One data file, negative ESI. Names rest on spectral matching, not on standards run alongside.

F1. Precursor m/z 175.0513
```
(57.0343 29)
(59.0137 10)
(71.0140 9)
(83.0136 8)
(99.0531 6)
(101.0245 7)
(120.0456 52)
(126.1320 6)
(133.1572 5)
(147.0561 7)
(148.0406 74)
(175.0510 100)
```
C9H7N2O2-; most likely C9H8N2O2 as [M-H]-. No structure assigned. Collision energy 27.5.
Fragment ions: 59.0137 C2H3O2- (C7H4N2 lost); 71.0140 C3H3O2- (C6H4N2 lost); 83.0136 C4H3O2- (C5H4N2 lost); 120.0456 C7H6NO- (C2HNO lost); 147.0561 C8H7N2O- (CO lost); 148.0406 C8H6NO2- (HCN lost); 175.0510 precursor

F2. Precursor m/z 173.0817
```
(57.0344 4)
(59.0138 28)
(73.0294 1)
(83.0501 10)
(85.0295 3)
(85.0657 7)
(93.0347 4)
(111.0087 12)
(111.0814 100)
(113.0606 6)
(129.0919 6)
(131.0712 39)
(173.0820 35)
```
C8H13O4-; most likely C8H14O4 as [M-H]-. No structure assigned. Collision energy 27.5.
Fragment ions: 57.0344 C3H5O- (C5H8O3 lost); 59.0138 C2H3O2- (C6H10O2 lost); 83.0501 C5H7O- (C3H6O3 lost); 85.0657 C5H9O- (C3H4O3 lost); 111.0087 C5H3O3- (C3H10O lost); 111.0814 C7H11O- (CH2O3 lost); 113.0606 C6H9O2- (C2H4O2 lost); 129.0919 C7H13O2- (CO2 lost); 131.0712 C6H11O3- (C2H2O lost); 173.0820 precursor

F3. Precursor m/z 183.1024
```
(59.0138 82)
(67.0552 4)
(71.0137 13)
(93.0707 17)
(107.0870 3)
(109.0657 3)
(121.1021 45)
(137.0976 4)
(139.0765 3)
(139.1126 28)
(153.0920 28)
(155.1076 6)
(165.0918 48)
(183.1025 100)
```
The ion is C10H15O3-. Collision energy 27.5.
Fragment ions: 59.0138 C2H3O2- (C8H12O lost); 67.0552 C5H7- (C5H8O3 lost); 71.0137 C3H3O2- (C7H12O lost); 93.0707 C7H9- (C3H6O3 lost); 121.1021 C9H13- (CH2O3 lost); 137.0976 C9H13O- (CH2O2 lost); 139.0765 C8H11O2- (C2H4O lost); 139.1126 C9H15O- (CO2 lost); 153.0920 C9H13O2- (CH2O lost); 155.1076 C9H15O2- (CO lost); 165.0918 C10H13O2- (H2O lost); 183.1025 precursor

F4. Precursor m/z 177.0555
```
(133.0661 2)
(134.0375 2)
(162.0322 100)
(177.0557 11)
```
The ion is C10H9O3-. Collision energy 27.5.
Fragment ions: 162.0322 C9H6O3-•; 177.0557 precursor

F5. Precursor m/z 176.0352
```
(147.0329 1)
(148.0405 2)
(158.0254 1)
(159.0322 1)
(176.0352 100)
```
C9H6NO3-; most likely C9H7NO3 as [M-H]-. No structure assigned. Collision energy 27.5.
Structure candidates for C9H7NO3 [M-H]-, most likely first: 2-hydroxy-4H-isoquinoline-1,3-dione, O=C1Cc2ccccc2C(=O)N1O (36%); not listed (64%)
Fragment ions: 147.0329 C8H5NO2-•; 148.0405 C8H6NO2- (CO lost); 159.0322 C9H5NO2-•; 176.0352 precursor

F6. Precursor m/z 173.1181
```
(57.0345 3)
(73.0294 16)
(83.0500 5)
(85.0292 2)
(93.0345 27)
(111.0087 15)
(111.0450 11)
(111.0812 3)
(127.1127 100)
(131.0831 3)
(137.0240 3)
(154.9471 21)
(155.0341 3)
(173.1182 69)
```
The ion is C9H17O3-. Collision energy 27.5.
Fragment ions: 73.0294 C3H5O2- (C6H12O lost); 83.0500 C5H7O- (C4H10O2 lost); 93.0345 C6H5O- (C3H12O2 lost); 111.0450 C6H7O2- (C3H10O lost); 127.1127 C8H15O- (CH2O2 lost); 173.1182 precursor

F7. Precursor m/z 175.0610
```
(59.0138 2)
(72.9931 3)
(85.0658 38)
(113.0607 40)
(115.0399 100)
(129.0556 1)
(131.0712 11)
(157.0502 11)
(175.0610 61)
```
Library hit: 2-Isopropylmalic acid; C7H12O5; [M-H]-; CC(C)C(O)(CC(=O)O)C(=O)O. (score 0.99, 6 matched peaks). Collision energy 27.5.
Fragment ions: 59.0138 C2H3O2- acetate or sugar cross-ring ion; 85.0658 C5H9O- (C2H2O4 lost); 113.0607 C6H9O2- (CH2O3 lost); 115.0399 C5H7O3- from *C(O)(C(=O)O)C(C)C; 129.0556 C6H9O3- (CH2O2 lost); 131.0712 C6H11O3- (CO2 lost); 157.0502 C7H9O4- (H2O lost); 175.0610 precursor

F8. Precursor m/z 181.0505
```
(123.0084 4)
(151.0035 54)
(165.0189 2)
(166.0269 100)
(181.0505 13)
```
The ion is C9H9O4-. Collision energy 27.5.
Fragment ions: 166.0269 C8H6O4-•; 181.0505 precursor

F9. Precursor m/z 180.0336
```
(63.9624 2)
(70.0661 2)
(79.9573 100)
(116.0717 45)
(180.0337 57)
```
C5H10NO4S-; most likely C5H11NO4S as [M-H]-. No structure assigned. Collision energy 27.5.
Structure candidates for C5H11NO4S [M-H]-, most likely first: CC(C)C(N)C(=O)S(=O)(=O)O (in silico) (19%); diethylamino(oxo)methanesulfonic acid, CCN(CC)C(=O)S(=O)(=O)O (5%); Acamprosate, CC(=O)NCCCS(=O)(=O)O (4%); not listed (72%)
Fragment ions: 116.0717 C5H10NO2- (O2S lost); 180.0337 precursor

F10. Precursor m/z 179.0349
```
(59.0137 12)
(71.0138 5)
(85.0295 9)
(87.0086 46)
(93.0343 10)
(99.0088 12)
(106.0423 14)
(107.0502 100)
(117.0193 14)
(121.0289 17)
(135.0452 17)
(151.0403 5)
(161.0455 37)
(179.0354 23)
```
C9H7O4-; most likely C9H8O4 as [M-H]-. No structure assigned. Collision energy 27.5.
Fragment ions: 59.0137 C2H3O2- (C7H4O2 lost); 71.0138 C3H3O2- (C6H4O2 lost); 87.0086 C3H3O3- (C6H4O lost); 93.0343 C6H5O- (C3H2O3 lost); 99.0088 C4H3O3- (C5H4O lost); 106.0423 C7H6O-•; 107.0502 C7H7O- (C2O3 lost); 121.0289 C7H5O2- (C2H2O2 lost); 135.0452 C8H7O2- (CO2 lost); 151.0403 C8H7O3- (CO lost); 179.0354 precursor

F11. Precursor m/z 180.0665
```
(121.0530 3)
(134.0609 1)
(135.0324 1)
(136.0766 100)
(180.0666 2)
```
C9H10NO3-; most likely C9H11NO3 as [M-H]-. No structure assigned. Collision energy 27.5.
Fragment ions: 136.0766 C8H10NO- (CO2 lost); 180.0666 precursor

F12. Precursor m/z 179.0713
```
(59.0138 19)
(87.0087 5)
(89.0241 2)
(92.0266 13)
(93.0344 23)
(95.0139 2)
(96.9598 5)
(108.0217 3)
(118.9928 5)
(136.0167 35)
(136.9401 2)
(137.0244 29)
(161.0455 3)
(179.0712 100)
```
C10H12O3, [M-H]-: Propylparaben or an isomer (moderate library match). CCCOC(=O)c1ccc(O)cc1 Alternative with the same formula: Ethyl 2-methoxybenzoate (CCOC(=O)c1ccccc1OC). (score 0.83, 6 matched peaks). Collision energy 27.5.
Fragment ions: 92.0266 C6H4O-•; 93.0344 C6H5O- (C4H6O2 lost); 95.0139 C5H3O2- (C5H8O lost); 136.0167 C7H4O3-•; 137.0244 C7H5O3- (C3H6 lost); 179.0712 precursor

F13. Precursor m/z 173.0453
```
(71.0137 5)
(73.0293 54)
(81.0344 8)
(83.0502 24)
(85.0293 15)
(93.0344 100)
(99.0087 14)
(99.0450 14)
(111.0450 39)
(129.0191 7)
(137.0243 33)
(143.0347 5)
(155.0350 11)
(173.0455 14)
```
The ion is C7H9O5-. Collision energy 27.5.
Fragment ions: 71.0137 C3H3O2- (C4H6O3 lost); 73.0293 C3H5O2- (C4H4O3 lost); 81.0344 C5H5O- (C2H4O4 lost); 83.0502 C5H7O- (C2H2O4 lost); 85.0293 C4H5O2- (C3H4O3 lost); 93.0344 C6H5O- (CH4O4 lost); 99.0087 C4H3O3- (C3H6O2 lost); 99.0450 C5H7O2- (C2H2O3 lost); 111.0450 C6H7O2- (CH2O3 lost); 129.0191 C5H5O4- (C2H4O lost); 137.0243 C7H5O3- (2 H2O lost); 143.0347 C6H7O4- (CH2O lost); 155.0350 C7H7O4- (H2O lost); 173.0455 precursor

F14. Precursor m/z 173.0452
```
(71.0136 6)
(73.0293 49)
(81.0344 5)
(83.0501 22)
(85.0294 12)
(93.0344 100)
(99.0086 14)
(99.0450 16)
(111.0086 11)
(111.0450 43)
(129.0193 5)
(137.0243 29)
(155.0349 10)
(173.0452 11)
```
The ion is C7H9O5-. Collision energy 27.5.
Fragment ions: 71.0136 C3H3O2- (C4H6O3 lost); 73.0293 C3H5O2- (C4H4O3 lost); 81.0344 C5H5O- (C2H4O4 lost); 83.0501 C5H7O- (C2H2O4 lost); 85.0294 C4H5O2- (C3H4O3 lost); 93.0344 C6H5O- (CH4O4 lost); 99.0086 C4H3O3- (C3H6O2 lost); 99.0450 C5H7O2- (C2H2O3 lost); 111.0086 C5H3O3- (C2H6O2 lost); 111.0450 C6H7O2- (CH2O3 lost); 129.0193 C5H5O4- (C2H4O lost); 137.0243 C7H5O3- (2 H2O lost); 155.0349 C7H7O4- (H2O lost); 173.0452 precursor

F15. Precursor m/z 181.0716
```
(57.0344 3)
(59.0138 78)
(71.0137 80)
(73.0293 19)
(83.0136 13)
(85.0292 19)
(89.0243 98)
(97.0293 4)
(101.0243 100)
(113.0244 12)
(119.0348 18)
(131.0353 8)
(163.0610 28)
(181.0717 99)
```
[M-H]- of C6H14O6. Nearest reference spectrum Mannitol, OCC(O)C(O)C(O)C(O)CO; the fit is partial, so an isomer is as likely. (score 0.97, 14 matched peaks). Collision energy 27.5.
Fragment ions: 57.0344 C3H5O- (C3H8O5 lost); 59.0138 C2H3O2- (C4H10O4 lost); 71.0137 C3H3O2- (C3H10O4 lost); 73.0293 C3H5O2- (C3H8O4 lost); 83.0136 C4H3O2- (C2H10O4 lost); 85.0292 C4H5O2- (C2H8O4 lost); 89.0243 C3H5O3- (C3H8O3 lost); 97.0293 C5H5O2- (CH8O4 lost); 101.0243 C4H5O3- (C2H8O3 lost); 113.0244 C5H5O3- (CH8O3 lost); 119.0348 C4H7O4- (C2H6O2 lost); 131.0353 C5H7O4- (CH6O2 lost); 163.0610 C6H11O5- (H2O lost); 181.0717 precursor

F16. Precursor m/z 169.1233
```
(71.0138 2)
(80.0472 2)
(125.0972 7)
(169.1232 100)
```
The ion is C10H17O2-. Collision energy 27.5.
Fragment ions: 71.0138 C3H3O2- (C7H14 lost); 125.0972 C8H13O- (C2H4O lost); 169.1232 precursor

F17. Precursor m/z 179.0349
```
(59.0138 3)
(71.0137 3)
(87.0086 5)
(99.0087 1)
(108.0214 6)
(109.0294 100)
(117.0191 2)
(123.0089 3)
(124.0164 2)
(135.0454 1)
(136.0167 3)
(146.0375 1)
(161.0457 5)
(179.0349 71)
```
C9H7O4-; most likely C9H8O4 as [M-H]-. No structure assigned. Collision energy 27.5.
Fragment ions: 87.0086 C3H3O3- (C6H4O lost); 109.0294 C6H5O2- (C3H2O2 lost); 179.0349 precursor

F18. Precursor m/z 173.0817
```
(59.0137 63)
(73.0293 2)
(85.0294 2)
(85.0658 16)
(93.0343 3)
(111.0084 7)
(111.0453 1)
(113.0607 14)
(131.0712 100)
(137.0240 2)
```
The ion is C8H13O4-. Collision energy 27.5.
Fragment ions: 59.0137 C2H3O2- (C6H10O2 lost); 85.0658 C5H9O- (C3H4O3 lost); 111.0084 C5H3O3- (C3H10O lost); 113.0607 C6H9O2- (C2H4O2 lost); 131.0712 C6H11O3- (C2H2O lost)

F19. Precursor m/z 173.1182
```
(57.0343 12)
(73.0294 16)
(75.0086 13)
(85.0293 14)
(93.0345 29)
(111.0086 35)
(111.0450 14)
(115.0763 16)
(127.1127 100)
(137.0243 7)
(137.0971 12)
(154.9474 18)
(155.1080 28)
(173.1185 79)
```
The ion is C9H17O3-. Collision energy 27.5.
Fragment ions: 57.0343 C3H5O- (C6H12O2 lost); 73.0294 C3H5O2- (C6H12O lost); 75.0086 C2H3O3- (C7H14 lost); 85.0293 C4H5O2- (C5H12O lost); 93.0345 C6H5O- (C3H12O2 lost); 111.0450 C6H7O2- (C3H10O lost); 115.0763 C6H11O2- (C3H6O lost); 127.1127 C8H15O- (CH2O2 lost); 137.0971 C9H13O- (2 H2O lost); 155.1080 C9H15O2- (H2O lost); 173.1185 precursor

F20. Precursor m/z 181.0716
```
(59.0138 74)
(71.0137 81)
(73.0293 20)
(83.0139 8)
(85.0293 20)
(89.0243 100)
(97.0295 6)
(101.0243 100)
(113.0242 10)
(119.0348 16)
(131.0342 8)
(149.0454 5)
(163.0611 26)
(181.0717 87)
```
Formula C6H14O6, ion [M-H]-. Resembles Mannitol (OCC(O)C(O)C(O)C(O)CO) but not peak for peak; possibly an isomer. Collision energy 27.5.
Fragment ions: 59.0138 C2H3O2- (C4H10O4 lost); 71.0137 C3H3O2- (C3H10O4 lost); 73.0293 C3H5O2- (C3H8O4 lost); 83.0139 C4H3O2- (C2H10O4 lost); 85.0293 C4H5O2- (C2H8O4 lost); 89.0243 C3H5O3- (C3H8O3 lost); 97.0295 C5H5O2- (CH8O4 lost); 101.0243 C4H5O3- (C2H8O3 lost); 113.0242 C5H5O3- (CH8O3 lost); 119.0348 C4H7O4- (C2H6O2 lost); 131.0342 C5H7O4- (CH6O2 lost); 149.0454 C5H9O5- (CH4O lost); 163.0611 C6H11O5- (H2O lost); 181.0717 precursor

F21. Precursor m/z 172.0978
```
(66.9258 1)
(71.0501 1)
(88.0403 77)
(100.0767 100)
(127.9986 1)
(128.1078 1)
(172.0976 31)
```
C8H14NO3-; most likely C8H15NO3 as [M-H]-. No structure assigned. Collision energy 27.5.
Structure candidates for C8H15NO3 [M-H]-, most likely first: isovalerylalanine, CC(C)CC(=O)NC(C)C(=O)O (34%); 2-(pentanoylamino)propanoic acid, CCCCC(=O)NC(C)C(=O)O (in silico) (4%); 3-(pentanoylamino)propanoic acid, CCCCC(=O)NCCC(=O)O (in silico) (3%); not listed (59%)
Fragment ions: 88.0403 C3H6NO2- (C5H8O lost); 100.0767 C5H10NO- (C3H4O2 lost); 172.0976 precursor

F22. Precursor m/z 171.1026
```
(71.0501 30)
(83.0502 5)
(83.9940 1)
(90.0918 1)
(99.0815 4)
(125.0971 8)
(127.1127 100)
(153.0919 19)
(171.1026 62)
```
The ion is C9H15O3-. Class: Fatty Acyls. Collision energy 27.5.
Fragment ions: 71.0501 C4H7O- (C5H8O2 lost); 83.0502 C5H7O- (C4H8O2 lost); 99.0815 C6H11O- (C3H4O2 lost); 125.0971 C8H13O- (CH2O2 lost); 127.1127 C8H15O- (CO2 lost); 153.0919 C9H13O2- (H2O lost); 171.1026 precursor

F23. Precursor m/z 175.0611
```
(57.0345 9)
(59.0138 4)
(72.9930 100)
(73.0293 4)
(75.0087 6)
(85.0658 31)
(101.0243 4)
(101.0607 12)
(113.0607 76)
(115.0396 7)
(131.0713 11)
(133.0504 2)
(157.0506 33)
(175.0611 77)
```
C7H11O5-; most likely C7H12O5 as [M-H]-. No structure assigned. Collision energy 27.5.
Structure candidates for C7H12O5 [M-H]-, most likely first: 3-isopropylmalate, CC(C)C(C(=O)O)C(O)C(=O)O (48%); 3-propylmalic acid, CCCC(C(=O)O)C(O)C(=O)O (12%); not listed (40%)
Fragment ions: 57.0345 C3H5O- (C4H6O4 lost); 72.9930 C2HO3- (C5H10O2 lost); 75.0087 C2H3O3- (C5H8O2 lost); 85.0658 C5H9O- (C2H2O4 lost); 101.0607 C5H9O2- (C2H2O3 lost); 113.0607 C6H9O2- (CH2O3 lost); 115.0396 C5H7O3- (C2H4O2 lost); 131.0713 C6H11O3- (CO2 lost); 157.0506 C7H9O4- (H2O lost); 175.0611 precursor

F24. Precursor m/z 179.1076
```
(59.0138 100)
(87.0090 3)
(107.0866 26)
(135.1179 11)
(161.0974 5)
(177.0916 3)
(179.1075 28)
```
C11H15O2-; most likely C11H16O2 as [M-H]-. No structure assigned. Collision energy 27.5.
Fragment ions: 59.0138 C2H3O2- (C9H12 lost); 107.0866 C8H11- (C3H4O2 lost); 135.1179 C10H15- (CO2 lost); 161.0974 C11H13O- (H2O lost); 179.1075 precursor

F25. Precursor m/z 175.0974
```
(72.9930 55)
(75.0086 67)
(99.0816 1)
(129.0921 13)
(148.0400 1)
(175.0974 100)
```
The ion is best explained as C8H15O4-. Collision energy 27.5.
Fragment ions: 72.9930 C2HO3- (C6H14O lost); 75.0086 C2H3O3- (C6H12O lost); 129.0921 C7H13O2- (CH2O2 lost); 175.0974 precursor

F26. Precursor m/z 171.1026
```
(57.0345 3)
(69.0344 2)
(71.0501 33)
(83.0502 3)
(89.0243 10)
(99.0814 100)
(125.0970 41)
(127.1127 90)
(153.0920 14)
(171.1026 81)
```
The ion is C9H15O3-. Collision energy 27.5.
Fragment ions: 71.0501 C4H7O- (C5H8O2 lost); 89.0243 C3H5O3- (C6H10 lost); 99.0814 C6H11O- (C3H4O2 lost); 125.0970 C8H13O- (CH2O2 lost); 127.1127 C8H15O- (CO2 lost); 153.0920 C9H13O2- (H2O lost); 171.1026 precursor

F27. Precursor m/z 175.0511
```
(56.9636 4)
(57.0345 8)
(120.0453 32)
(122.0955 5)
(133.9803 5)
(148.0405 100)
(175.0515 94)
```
C9H7N2O2-; most likely C9H8N2O2 as [M-H]-. No structure assigned. Collision energy 27.5.
Fragment ions: 120.0453 C7H6NO- (C2HNO lost); 148.0405 C8H6NO2- (HCN lost); 175.0515 precursor

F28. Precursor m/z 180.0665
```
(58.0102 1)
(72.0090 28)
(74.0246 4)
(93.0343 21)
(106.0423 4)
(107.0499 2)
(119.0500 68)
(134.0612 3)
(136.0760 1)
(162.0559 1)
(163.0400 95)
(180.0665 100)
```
C9H11NO3, seen as [M-H]-. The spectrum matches Tyrosine, NC(Cc1ccc(O)cc1)C(=O)O (MSI level 2). Isomers are not excluded. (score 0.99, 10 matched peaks). Collision energy 27.5.
Fragment ions: 72.0090 C2H2NO2- (C7H8O lost); 74.0246 C2H4NO2- glycinate; 93.0343 C6H5O- from *c1ccc(O)cc1; 107.0499 C7H7O- from *Cc1ccc(O)cc1; 119.0500 C8H7O- (CH3NO2 lost); 134.0612 C8H8NO- (CH2O2 lost); 162.0559 C9H8NO2- (H2O lost); 163.0400 C9H7O3- (NH3 lost); 180.0665 precursor

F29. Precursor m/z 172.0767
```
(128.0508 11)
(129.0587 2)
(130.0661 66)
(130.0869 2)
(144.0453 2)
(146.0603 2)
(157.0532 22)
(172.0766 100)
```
C11H10NO-; most likely C11H11NO as [M-H]-. No structure assigned. Collision energy 27.5.
Fragment ions: 128.0508 C9H6N- (C2H4O lost); 130.0661 C9H8N- (C2H2O lost); 157.0532 C10H7NO-•; 172.0766 precursor

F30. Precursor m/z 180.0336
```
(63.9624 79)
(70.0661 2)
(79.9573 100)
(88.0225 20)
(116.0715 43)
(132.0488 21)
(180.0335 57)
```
C5H10NO4S-; most likely C5H11NO4S as [M-H]-. No structure assigned. Collision energy 27.5.
Structure candidates for C5H11NO4S [M-H]-, most likely first: CC(C)C(N)C(=O)S(=O)(=O)O (in silico) (19%); diethylamino(oxo)methanesulfonic acid, CCN(CC)C(=O)S(=O)(=O)O (5%); Acamprosate, CC(=O)NCCCS(=O)(=O)O (4%); not listed (72%)
Fragment ions: 88.0225 C3H6NS- (C2H4O4 lost); 116.0715 C5H10NO2- (O2S lost); 180.0335 precursor

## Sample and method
Species named by the depositors: Selaginella moellendorffii
Acquired on: Q Exactive
Dataset: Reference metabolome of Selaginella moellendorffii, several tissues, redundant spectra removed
